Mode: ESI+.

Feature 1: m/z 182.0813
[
(91.055 | 100)
(136.076 | 65) "C8H10NO+ tyrosine immonium"
(119.050 | 63) "C8H7O+ loss of CH5NO2"
(123.045 | 49) "C7H7O2+ loss of C2H5NO"
(95.050 | 43) "C6H7O+ loss of C3H5NO2"
(107.050 | 25) "C7H7O+ hydroxybenzyl"
(118.066 | 9) "C8H8N+ loss of CH2O2 + H2O"
(147.044 | 8) "C9H7O2+ loss of H2O + NH3"
(92.059 | 7)
(109.065 | 5) "C7H9O+ loss of C2H3NO2"
(137.080 | 5)
(105.046 | 4)
(103.055 | 4) "C8H7+ loss of CH5NO3"
(120.054 | 4)
(117.058 | 3)
(124.048 | 3)
(96.053 | 2)
(165.054 | 2) "C9H9O3+ loss of NH3"
]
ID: C9H11NO3, seen as [M+H]+. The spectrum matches Tyrosine, NC(Cc1ccc(O)cc1)C(=O)O (MSI level 2). Class: Carboxylic acids and derivatives. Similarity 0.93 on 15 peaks. tR 0.3 min.

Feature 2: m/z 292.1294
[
(188.071 | 100) "C11H10NO2+ loss of C3H8N2O2"
(136.076 | 73) "C8H10NO+ loss of C6H8N2O3"
(146.059 | 63) "C9H8NO+ loss of C5H10N2O3"
(144.081 | 24) "C10H10N+ loss of C4H8N2O4"
(159.092 | 18)
(119.050 | 14)
(189.075 | 13)
(170.060 | 12) "C11H8NO+ loss of C3H10N2O3"
(120.081 | 11) "C8H10N+ loss of C6H8N2O4"
(91.056 | 9)
(132.077 | 9) "C4H10N3O2+ loss of C10H8O2"
(118.065 | 9) "C8H8N+ loss of C6H10N2O4"
(130.066 | 9) "C9H8N+ loss of C5H10N2O4"
(205.096 | 7) "C11H13N2O2+ loss of C3H5NO2"
(84.081 | 6) "C5H10N+"
(107.049 | 5) "C7H7O+ loss of C7H11N3O3"
(115.051 | 5) "C4H7N2O2+ loss of C10H11NO2"
(129.104 | 4)
]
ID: Ion formula C14H18N3O4+; adduct and structure open. Class: Carboxylic acids and derivatives. (p = 0.99). tR 1.6 min.
Chance of each structure for C14H17N3O4 [M+H]+: 30% NC(CO)C(=O)NC(Cc1c[nH]c2ccccc12)C(=O)O; 3% Trp-Ser, NC(Cc1c[nH]c2ccccc12)C(=O)NC(CO)C(=O)O; 67% something else

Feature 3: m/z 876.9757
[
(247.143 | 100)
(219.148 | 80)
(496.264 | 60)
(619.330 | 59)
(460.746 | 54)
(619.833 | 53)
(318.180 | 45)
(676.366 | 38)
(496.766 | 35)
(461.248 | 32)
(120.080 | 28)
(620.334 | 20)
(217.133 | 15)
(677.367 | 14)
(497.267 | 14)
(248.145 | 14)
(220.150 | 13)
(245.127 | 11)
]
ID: No confident match or formula. tR 4.0 min.

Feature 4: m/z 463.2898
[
(120.081 | 100) "C8H10N+"
(191.117 | 88) "C11H15N2O+"
(219.112 | 36) "C12H15N2O2+"
(86.097 | 23) "C5H12N+"
(245.185 | 19) "C12H25N2O3+"
(233.165 | 12) "C14H21N2O+"
(192.121 | 11)
(121.084 | 10)
(220.115 | 4)
(132.101 | 3)
(261.160 | 3)
(223.155 | 3)
(251.150 | 2)
(246.188 | 2)
(234.167 | 2)
(332.194 | 2)
(199.179 | 2)
(147.076 | 2)
]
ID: Likely formula C24H38N4O5 ([M+H]+, ion C24H39N4O5+). Class: Polypeptides. (p = 1.00). tR 3.9 min.
Chance of each structure for C24H38N4O5 [M+H]+: 9% CC(C)CC(NC(=O)C(CC(C)C)NC(=O)C(Cc1ccccc1)NC(=O)C(C)N)C(=O)O (in silico); 3% CCC(C)C(NC(=O)C(CC(C)C)NC(=O)C(Cc1ccccc1)NC(=O)C(C)N)C(=O)O (in silico); 88% something else

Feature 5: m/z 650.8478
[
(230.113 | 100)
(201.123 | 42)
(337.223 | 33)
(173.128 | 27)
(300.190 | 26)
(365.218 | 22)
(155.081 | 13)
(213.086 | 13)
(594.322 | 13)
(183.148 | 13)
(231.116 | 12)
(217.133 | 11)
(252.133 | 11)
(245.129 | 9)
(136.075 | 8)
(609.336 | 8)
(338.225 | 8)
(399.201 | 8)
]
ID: No confident match or formula. tR 4.1 min.

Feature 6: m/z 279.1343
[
(136.076 | 100) "C8H10NO+ tyrosine immonium"
(116.071 | 24) "C5H10NO2+ loss of C9H9NO2"
(119.049 | 16) "C8H7O+ loss of C6H12N2O3"
(91.055 | 14)
(137.080 | 8)
(70.066 | 3)
(114.057 | 2)
(107.051 | 1)
(92.058 | 1)
(118.064 | 1) "C8H8N+ loss of C6H11NO4"
]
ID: tyrosyl-proline, C14H18N2O4, [M+H]+, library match (level 2). SMILES O=C(O)C1CCCN1C(=O)C(N)Cc1ccc(O)cc1. Compound class: Organic acids and derivatives > Carboxylic acids and derivatives. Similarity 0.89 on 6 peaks. tR 0.7 min.

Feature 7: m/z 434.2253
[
(105.066 | 100) "C3H9N2O2+"
(216.098 | 86) "C8H14N3O4+"
(181.061 | 42) "C8H9N2O3+"
(199.071 | 37) "C8H11N2O4+"
(132.103 | 32)
(219.135 | 28)
(164.035 | 26)
(171.077 | 24) "C7H11N2O3+"
(86.098 | 23)
(126.055 | 22) "C6H8NO2+"
(187.144 | 16) "C9H19N2O2+"
(188.104 | 15)
(329.184 | 15)
(303.129 | 14) "C11H19N4O6+ loss of C6H13NO2"
(261.148 | 12)
(201.123 | 11) "C9H17N2O3+"
(60.047 | 11)
(154.049 | 10) "C7H8NO3+"
]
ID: Likely formula C17H31N5O8 ([M+H]+, ion C17H32N5O8+). Class: Polypeptides. (p = 0.97). tR 0.9 min.
Chance of each structure for C17H31N5O8 [M+H]+: 15% CC(C)CC(NC(=O)C(CO)NC(=O)C(CCC(N)=O)NC(=O)C(N)CO)C(=O)O (in silico); 85% something else

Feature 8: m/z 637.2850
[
(350.172 | 100)
(217.082 | 47)
(185.092 | 33) "C8H13N2O3+"
(157.099 | 25)
(351.176 | 23)
(253.119 | 21)
(288.121 | 17)
(421.212 | 13)
(444.247 | 11)
(637.286 | 9) "precursor"
(312.122 | 9) "C18H18NO4+"
(226.119 | 9)
(472.242 | 9)
(166.087 | 8)
(332.163 | 8) "C22H22NO2+"
(189.086 | 7) "C7H13N2O4+"
(86.098 | 7)
(70.068 | 7)
]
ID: Likely formula C28H40N6O11 ([M+H]+, ion C28H41N6O11+). Class: Polypeptides. (p = 0.94). tR 3.0 min.
Chance of each structure for C28H40N6O11 [M+H]+: 10% CC(NC(=O)C(CC(=O)O)NC(=O)C(N)C(C)O)C(=O)N1CCCC1C(=O)NC(CO)C(=O)NC(Cc1ccccc1)C(=O)O (in silico); 90% something else

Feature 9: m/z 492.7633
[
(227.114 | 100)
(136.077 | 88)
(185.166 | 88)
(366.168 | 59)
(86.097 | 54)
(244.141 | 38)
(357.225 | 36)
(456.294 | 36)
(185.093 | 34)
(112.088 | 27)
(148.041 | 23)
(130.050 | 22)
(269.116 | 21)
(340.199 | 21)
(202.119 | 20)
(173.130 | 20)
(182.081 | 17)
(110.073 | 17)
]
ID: Unassigned. tR 3.0 min.

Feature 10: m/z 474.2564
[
(214.119 | 100) "C9H16N3O3+"
(243.134 | 93) "C11H19N2O4+"
(216.098 | 82) "C8H14N3O4+"
(244.093 | 73) "C9H14N3O5+"
(169.097 | 54) "C8H13N2O2+"
(132.102 | 46) "C6H14NO2+"
(197.093 | 42)
(197.129 | 42) "C10H17N2O2+"
(186.124 | 39)
(72.082 | 33)
(298.140 | 27) "C13H20N3O5+ loss of C7H16N2O3"
(199.071 | 27) "C8H11N2O4+"
(343.161 | 25) "C14H23N4O6+ loss of C6H13NO2"
(226.083 | 25) "C11H14O5+•"
(341.136 | 22) "C18H19N3O4+•"
(102.056 | 21)
(326.134 | 21) "C14H20N3O6+ loss of C6H16N2O2"
(277.118 | 18)
]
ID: Likely formula C20H35N5O8 ([M+H]+, ion C20H36N5O8+). (p = 0.98). tR 2.3 min.
Chance of each structure for C20H35N5O8 [M+H]+: 11% CC(C)CC(NC(=O)C(CCC(=O)O)NC(=O)C(CC(N)=O)NC(=O)C(N)C(C)C)C(=O)O (in silico); 4% CCC(C)C(NC(=O)C(CCC(=O)O)NC(=O)C(CC(N)=O)NC(=O)C(N)C(C)C)C(=O)O (in silico); 85% something else

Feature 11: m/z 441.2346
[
(169.133 | 100) "C9H17N2O+"
(227.102 | 65) "C10H15N2O4+"
(197.129 | 51) "C10H17N2O2+"
(326.171 | 26) "C15H24N3O5+ loss of C5H9NO2"
(116.071 | 25) "C5H10NO2+"
(70.067 | 14)
(229.117 | 10)
(170.137 | 8)
(228.106 | 8)
(201.123 | 7) "C9H17N2O3+"
(198.133 | 6)
(441.231 | 6) "precursor"
(181.097 | 5) "C9H13N2O2+"
(245.111 | 5)
(209.093 | 5)
(84.045 | 4)
(327.173 | 4)
(102.056 | 3)
]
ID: Likely formula C20H32N4O7 ([M+H]+, ion C20H33N4O7+). Class: Polypeptides. (p = 0.99). tR 1.2 min.
Chance of each structure for C20H32N4O7 [M+H]+: 22% CC(C)C(NC(=O)C1CCCN1)C(=O)NC(CCC(=O)O)C(=O)N1CCCC1C(=O)O (in silico); 78% something else

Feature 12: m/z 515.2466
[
(302.135 | 100) "C12H20N3O6+"
(155.081 | 29) "C7H11N2O2+"
(186.124 | 25) "C8H16N3O2+"
(303.138 | 16)
(205.082 | 14) "C7H13N2O5+"
(127.085 | 13)
(214.120 | 8)
(70.067 | 7)
(169.098 | 7) "C8H13N2O2+"
(148.061 | 6) "C6H6N5+"
(141.102 | 5) "C7H13N2O+"
(304.140 | 4)
(187.074 | 4)
(156.083 | 3)
]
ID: Likely formula C21H34N6O9 ([M+H]+, ion C21H35N6O9+). Class: Carboxylic acids and derivatives. (p = 1.00). tR 0.8 min.
Chance of each structure for C21H34N6O9 [M+H]+: 21% CC(C)C(NC(=O)C(N)CC(N)=O)C(=O)N1CCCC1C(=O)NCC(=O)NC(CCC(=O)O)C(=O)O (in silico); 79% something else

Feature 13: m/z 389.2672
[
(353.246 | 100) "C24H33O2+ loss of 2 H2O"
(335.236 | 52) "C24H31O+ loss of 3 H2O"
(371.258 | 50) "C24H35O3+ loss of H2O"
(354.251 | 30)
(145.100 | 27) "C11H13+"
(157.101 | 22) "C12H13+"
(317.224 | 20)
(159.117 | 19) "C12H15+"
(133.100 | 17)
(173.132 | 16) "C13H17+"
(155.084 | 14)
(171.117 | 14) "C13H15+"
(197.129 | 14)
(211.148 | 13) "C16H19+ loss of C8H18O4"
(107.085 | 13) "C8H11+"
(252.187 | 13) "C19H24+•"
(213.164 | 13) "C16H21+ loss of C8H16O4"
(336.239 | 13)
]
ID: Putatively 3alpha,6beta,7beta,12alpha-Tetrahydroxy-5beta-cholan-24-oic Acid (C24H40O6, [M+H-2H2O]+): CC(CCC(=O)O)C1CCC2C3C(O)C(O)C4CC(O)CCC4(C)C3CC(O)C12C. Compound class: Lipids and lipid-like molecules > Steroids and steroid derivatives. tR 4.3 min.

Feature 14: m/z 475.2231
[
(199.108 | 100) "C9H15N2O3+"
(227.103 | 98) "C10H15N2O4+"
(201.124 | 33) "C9H17N2O3+"
(150.058 | 19) "C5H12NO2S+"
(326.171 | 16) "C15H24N3O5+ loss of C5H11NO2S"
(228.108 | 15)
(249.126 | 13)
(70.066 | 12)
(183.114 | 11)
(200.111 | 11)
(229.117 | 8) "C10H17N2O4+"
(475.225 | 7) "precursor"
(133.034 | 5)
(211.107 | 4) "C10H15N2O3+"
(102.056 | 4)
(104.053 | 4)
(202.129 | 3)
(298.178 | 3)
]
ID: Likely formula C20H34N4O7S ([M+H]+, ion C20H35N4O7S+). Class: Polypeptides. (p = 1.00). tR 2.4 min.
Chance of each structure for C20H34N4O7S [M+H]+: 23% CSCCC(NC(=O)C(NC(=O)C(CCC(=O)O)NC(=O)C1CCCN1)C(C)C)C(=O)O (in silico); 77% something else

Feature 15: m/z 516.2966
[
(337.252 | 100) "C24H33O+ loss of C2H13NO6S"
(462.265 | 98) "C26H40NO4S+ loss of 3 H2O"
(126.022 | 96) "C2H8NO3S+"
(480.277 | 48) "C26H42NO5S+ loss of 2 H2O"
(355.262 | 34) "C24H35O2+ loss of C2H11NO5S"
(319.241 | 32) "C24H31+ loss of C2H15NO7S"
(463.269 | 31)
(338.255 | 28)
(208.063 | 27) "C7H14NO4S+"
(159.116 | 22) "C12H15+"
(161.132 | 21) "C12H17+"
(199.147 | 18) "C15H19+"
(213.163 | 16) "C16H21+"
(481.279 | 15)
(147.117 | 12) "C11H15+"
(173.131 | 11) "C13H17+"
(356.265 | 11)
(175.147 | 10) "C13H19+"
]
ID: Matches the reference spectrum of taurohyocholic acid. Formula C26H45NO7S, ion [M+H]+, structure CC(CCC(=O)NCCS(=O)(=O)O)C1CCC2C3C(O)C(O)C4CC(O)CCC4(C)C3CCC12C. Belongs to Lipids and lipid-like molecules > Steroids and steroid derivatives. tR 4.0 min.

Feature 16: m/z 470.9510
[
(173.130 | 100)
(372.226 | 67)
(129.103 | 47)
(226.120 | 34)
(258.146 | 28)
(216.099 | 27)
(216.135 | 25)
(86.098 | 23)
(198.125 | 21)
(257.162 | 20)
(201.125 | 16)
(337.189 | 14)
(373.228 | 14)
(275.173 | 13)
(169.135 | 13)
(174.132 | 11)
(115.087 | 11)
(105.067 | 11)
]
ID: Unassigned. tR 2.9 min.

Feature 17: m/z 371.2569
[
(353.246 | 100) "C24H33O2+ loss of H2O"
(335.236 | 72) "C24H31O+ loss of 2 H2O"
(197.132 | 36) "C15H17+ loss of C9H18O3"
(371.257 | 34) "precursor"
(211.148 | 31) "C16H19+ loss of C8H16O3"
(159.117 | 31) "C12H15+"
(133.100 | 28) "C10H13+"
(227.143 | 25) "C16H19O+ loss of C8H16O2"
(157.101 | 23) "C12H13+"
(145.101 | 23) "C11H13+"
(317.224 | 22) "C24H29+ loss of 3 H2O"
(185.132 | 22) "C14H17+ loss of C10H18O3"
(199.148 | 20) "C15H19+ loss of C9H16O3"
(169.101 | 20) "C13H13+"
(143.085 | 19) "C11H11+"
(241.158 | 19) "C17H21O+ loss of C7H14O2"
(183.116 | 18) "C14H15+ loss of C10H20O3"
(171.117 | 18) "C13H15+"
]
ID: Ion formula C24H35O3+; adduct and structure open. Class: Steroids and steroid derivatives. Possibly formed in the source. (p = 1.00). tR 4.9 min.

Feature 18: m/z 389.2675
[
(353.246 | 100) "C24H33O2+ loss of 2 H2O"
(335.236 | 82) "C24H31O+ loss of 3 H2O"
(317.226 | 32) "C24H29+ loss of H8O4"
(371.256 | 29) "C24H35O3+ loss of H2O"
(227.142 | 25) "C16H19O+ loss of C8H18O3"
(197.132 | 25) "C15H17+ loss of C9H20O4"
(245.153 | 24) "C16H21O2+ loss of C8H16O2"
(157.101 | 23) "C12H13+"
(133.101 | 23) "C10H13+"
(145.101 | 23) "C11H13+"
(354.250 | 22)
(225.164 | 22) "C17H21+ loss of C7H16O4"
(159.116 | 21) "C12H15+"
(209.132 | 20) "C16H17+ loss of C8H20O4"
(143.085 | 19) "C11H11+"
(199.148 | 19) "C15H19+ loss of C9H18O4"
(336.239 | 19)
(211.147 | 18) "C16H19+ loss of C8H18O4"
]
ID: Ion formula C24H37O4+; adduct and structure open. Class: Steroids and steroid derivatives. (p = 1.00). tR 4.9 min.

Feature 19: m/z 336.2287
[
(206.118 | 100) "C12H16NO2+ loss of C6H14N2O"
(336.229 | 27) "precursor"
(107.049 | 22) "C7H7O+"
(207.122 | 13)
(170.059 | 6) "C11H8NO+ loss of C7H22N2O2"
(319.209 | 5)
(159.093 | 4)
(114.090 | 4)
(149.061 | 4)
]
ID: Likely formula C18H29N3O3 ([M+H]+, ion C18H30N3O3+). Class: Phenols. (p = 0.98). tR 1.6 min.
Chance of each structure for C18H29N3O3 [M+H]+: 22% CC(=O)NCCCCNCCCNC(=O)CCc1ccc(O)cc1 (in silico); 78% something else

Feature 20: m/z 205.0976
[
(118.065 | 100) "C8H8N+ loss of C3H5NO2"
(146.060 | 95) "C9H8NO+ loss of C2H5NO"
(143.073 | 48) "C10H9N+•"
(144.081 | 46) "C10H10N+ loss of CH3NO2"
(132.081 | 32) "C9H10N+ loss of C2H3NO2"
(142.065 | 25) "C10H8N+ loss of CH5NO2"
(115.055 | 23) "C9H7+ loss of C2H6N2O2"
(159.092 | 18) "C10H11N2+ tryptophan immonium"
(170.060 | 18) "C11H8NO+ loss of H2O + NH3"
(130.065 | 18) "C9H8N+ indolylmethyl (quinolinium)"
(188.071 | 13) "C11H10NO2+ loss of NH3"
(117.059 | 13)
(147.063 | 8)
(91.055 | 7)
(119.069 | 6)
(160.076 | 4)
(155.061 | 3)
(145.084 | 3)
]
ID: Tryptophan, C11H12N2O2, [M+H]+, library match (level 2). SMILES NC(Cc1c[nH]c2ccccc12)C(=O)O. Compound class: Indoles and derivatives. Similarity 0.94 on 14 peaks. tR 0.9 min.

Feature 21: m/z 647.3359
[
(200.104 | 100)
(230.114 | 71) "C10H12N7+"
(301.152 | 38) "C13H17N8O+"
(283.141 | 36)
(183.076 | 29) "C8H11N2O3+"
(448.242 | 27)
(647.336 | 24) "precursor"
(329.184 | 21)
(629.330 | 20)
(317.145 | 19)
(347.193 | 18)
(119.081 | 17) "C4H11N2O2+"
(411.199 | 17)
(300.168 | 15)
(516.238 | 14) "C20H34N7O9+ loss of C6H13NO2"
(429.208 | 13)
(430.228 | 13)
(330.167 | 13) "C15H20N7O2+"
]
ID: Likely formula C26H46N8O11 ([M+H]+, ion C26H47N8O11+). Class: Carboxylic acids and derivatives. (p = 0.94). tR 1.4 min.
Chance of each structure for C26H46N8O11 [M+H]+: 19% CC(C)CC(NC(=O)C(CO)NC(=O)C(CCC(N)=O)NC(=O)C(NC(=O)C(CCC(N)=O)NC(=O)C(C)N)C(C)O)C(=O)O (in silico); 81% something else

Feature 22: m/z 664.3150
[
(231.097 | 100)
(216.098 | 91)
(203.102 | 72) "C8H15N2O4+"
(664.315 | 35) "precursor"
(318.131 | 27) "C13H16N7O3+"
(303.130 | 26) "C11H19N4O6+"
(533.221 | 24)
(428.178 | 23) "C17H26N5O8+"
(434.224 | 23) "C17H32N5O8+"
(446.188 | 22)
(417.200 | 21) "C19H31NO9+•"
(329.181 | 19) "C14H25N4O5+"
(317.146 | 19) "C12H21N4O6+"
(335.158 | 19)
(219.134 | 19)
(300.120 | 18) "C13H14N7O2+"
(199.072 | 18) "C9H7N6+"
(347.192 | 17) "C14H27N4O6+"
]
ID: Likely formula C26H45N7O13 ([M+H]+, ion C26H46N7O13+). Class: Carboxylic acids and derivatives. (p = 0.94). tR 1.2 min.
Chance of each structure for C26H45N7O13 [M+H]+: 13% CC(C)CC(NC(=O)C(CO)NC(=O)C(CCC(N)=O)NC(=O)C(CO)NC(=O)C(CCC(=O)O)NC(=O)C(N)C(C)O)C(=O)O (in silico); 87% something else

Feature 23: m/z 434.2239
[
(173.128 | 100) "C8H17N2O2+"
(234.108 | 50) "C8H16N3O5+"
(147.077 | 49) "C5H11N2O3+"
(130.050 | 38) "C5H8NO3+"
(169.098 | 25) "C8H13N2O2+"
(201.123 | 24) "C9H17N2O3+"
(217.082 | 24) "C8H13N2O5+"
(201.071 | 20) "C4H13N2O7+"
(199.074 | 14) "C11H9N3O+•"
(392.181 | 14)
(86.098 | 13)
(216.097 | 12) "C8H14N3O4+"
(127.087 | 11) "C6H11N2O+"
(170.046 | 11)
(174.133 | 10)
(306.132 | 8)
(323.160 | 8) "C16H23N2O5+ loss of CH9N3O3"
(235.113 | 7)
]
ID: Likely formula C17H31N5O8 ([M+H]+, ion C17H32N5O8+). Class: Polypeptides. (p = 0.96). tR 0.4 min.
Chance of each structure for C17H31N5O8 [M+H]+: 8% CCC(C)C(NC(=O)C(N)CO)C(=O)NC(CO)C(=O)NC(CCC(N)=O)C(=O)O (in silico); 7% CC(C)CC(NC(=O)C(N)CO)C(=O)NC(CO)C(=O)NC(CCC(N)=O)C(=O)O (in silico); 85% something else

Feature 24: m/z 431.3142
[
(413.303 | 100) "C27H41O3+ loss of H2O"
(414.306 | 28)
(213.162 | 23)
(145.101 | 16) "C11H13+"
(147.116 | 14) "C11H15+"
(159.116 | 14) "C12H15+"
(199.147 | 13) "C15H19+"
(255.205 | 13)
(157.098 | 12)
(305.210 | 11) "C19H29O3+ loss of C8H14O"
(241.194 | 11) "C18H25+ loss of C9H18O4"
(121.102 | 10) "C9H13+"
(171.116 | 10) "C13H15+"
(173.132 | 10) "C13H17+"
(227.180 | 10)
(161.133 | 9)
(185.131 | 9) "C14H17+"
(215.176 | 8)
]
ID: C27H46O6, [M+H-2H2O]+, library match (level 2). SMILES CC(CCCC(CO)C(=O)O)C1CCC2C3C(O)CC4CC(O)CCC4(C)C3CC(O)C12C. tR 4.7 min.

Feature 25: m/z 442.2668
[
(230.113 | 100) "C9H16N3O4+"
(213.088 | 21) "C9H13N2O4+"
(133.062 | 12)
(185.165 | 11) "C10H21N2O+"
(86.098 | 10)
(70.067 | 10)
(231.113 | 8) "C13H15N2O2+"
(110.071 | 6) "C5H8N3+"
(223.158 | 3)
(391.192 | 2)
(84.079 | 2)
(72.084 | 2)
(213.162 | 2)
(169.096 | 2)
(186.166 | 2)
(214.093 | 2)
(240.136 | 2)
(197.092 | 2)
]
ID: Likely formula C20H35N5O6 ([M+H]+, ion C20H36N5O6+). (p = 0.97). tR 1.0 min.
Chance of each structure for C20H35N5O6 [M+H]+: 10% CCC(C)C(N)C(=O)NC(C(=O)N1CCCC1C(=O)NC(CC(N)=O)C(=O)O)C(C)C (in silico); 7% CC(C)CC(N)C(=O)NC(C(=O)N1CCCC1C(=O)NC(CC(N)=O)C(=O)O)C(C)C (in silico); 83% something else

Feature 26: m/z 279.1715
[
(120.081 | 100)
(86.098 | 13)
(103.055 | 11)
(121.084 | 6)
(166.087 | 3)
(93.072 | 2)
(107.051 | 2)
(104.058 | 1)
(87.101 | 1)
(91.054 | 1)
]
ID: Unknown. tR 3.1 min.

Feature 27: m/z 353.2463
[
(143.085 | 100) "C11H11+"
(145.101 | 91) "C11H13+"
(235.147 | 86) "C18H19+ loss of C6H14O2"
(225.163 | 77) "C17H21+ loss of C7H12O2"
(183.116 | 76) "C14H15+ loss of C10H18O2"
(157.101 | 75) "C12H13+ loss of C12H20O2"
(245.152 | 72) "C16H21O2+ loss of C8H12"
(297.184 | 71) "C20H25O2+ loss of C4H8"
(253.158 | 67) "C18H21O+ loss of C6H12O"
(209.131 | 67) "C16H17+ loss of C8H16O2"
(185.132 | 62) "C14H17+ loss of C10H16O2"
(271.168 | 61) "C18H23O2+ loss of C6H10"
(353.247 | 58) "precursor"
(227.142 | 53) "C16H19O+ loss of C8H14O"
(169.101 | 53) "C13H13+ loss of C11H20O2"
(317.225 | 44) "C24H29+ loss of 2 H2O"
(335.236 | 43) "C24H31O+ loss of H2O"
(171.116 | 43) "C13H15+ loss of C11H18O2"
]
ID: Ion formula C24H33O2+; adduct and structure open. Class: Steroids and steroid derivatives. Possibly formed in the source. (p = 1.00). tR 4.9 min.

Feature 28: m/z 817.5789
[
(355.262 | 100) "C24H35O2+"
(373.272 | 58) "C24H37O3+"
(356.265 | 28)
(374.276 | 16)
(337.251 | 11) "C24H33O+"
(159.116 | 4) "C12H15+"
(357.269 | 3)
(391.283 | 3)
(313.215 | 3)
(338.255 | 3)
(343.262 | 3)
(161.132 | 3)
(319.241 | 2)
(375.279 | 2)
(173.132 | 2)
(207.137 | 2)
(193.122 | 1)
(345.278 | 1)
]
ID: Ion formula C48H81O10+; adduct and structure open. Class: Steroids and steroid derivatives. (p = 1.00). tR 4.8 min.
Chance of each structure for C24H40O5 [2M+H]+: 30% cholic acid, CC(CCC(=O)O)C1CCC2C3C(O)CC4CC(O)CCC4(C)C3CC(O)C12C; 70% something else

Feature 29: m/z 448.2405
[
(119.082 | 100) "C4H11N2O2+"
(230.114 | 51) "C9H16N3O4+"
(195.077 | 39)
(140.071 | 21) "C7H10NO2+"
(219.134 | 20) "C9H19N2O4+"
(74.061 | 19)
(202.121 | 16) "C13H16NO+"
(329.181 | 15) "C14H25N4O5+ loss of C4H9NO3"
(370.163 | 15)
(132.103 | 13)
(178.050 | 12) "C9H8NO3+"
(173.129 | 9) "C8H17N2O2+"
(213.088 | 9)
(110.071 | 9) "C5H8N3+"
(317.147 | 9)
(101.071 | 8) "C4H9N2O+"
(171.077 | 8) "C7H11N2O3+"
(170.094 | 8)
]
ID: Likely formula C18H33N5O8 ([M+H]+, ion C18H34N5O8+). (p = 0.98). tR 1.0 min.
Chance of each structure for C18H33N5O8 [M+H]+: 15% CC(C)CC(NC(=O)C(CO)NC(=O)C(CCC(N)=O)NC(=O)C(N)C(C)O)C(=O)O (in silico); 5% CCC(C)C(NC(=O)C(CO)NC(=O)C(CCC(N)=O)NC(=O)C(N)C(C)O)C(=O)O (in silico); 80% something else

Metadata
Species: Mus musculus
Mass spectrometer: impact
This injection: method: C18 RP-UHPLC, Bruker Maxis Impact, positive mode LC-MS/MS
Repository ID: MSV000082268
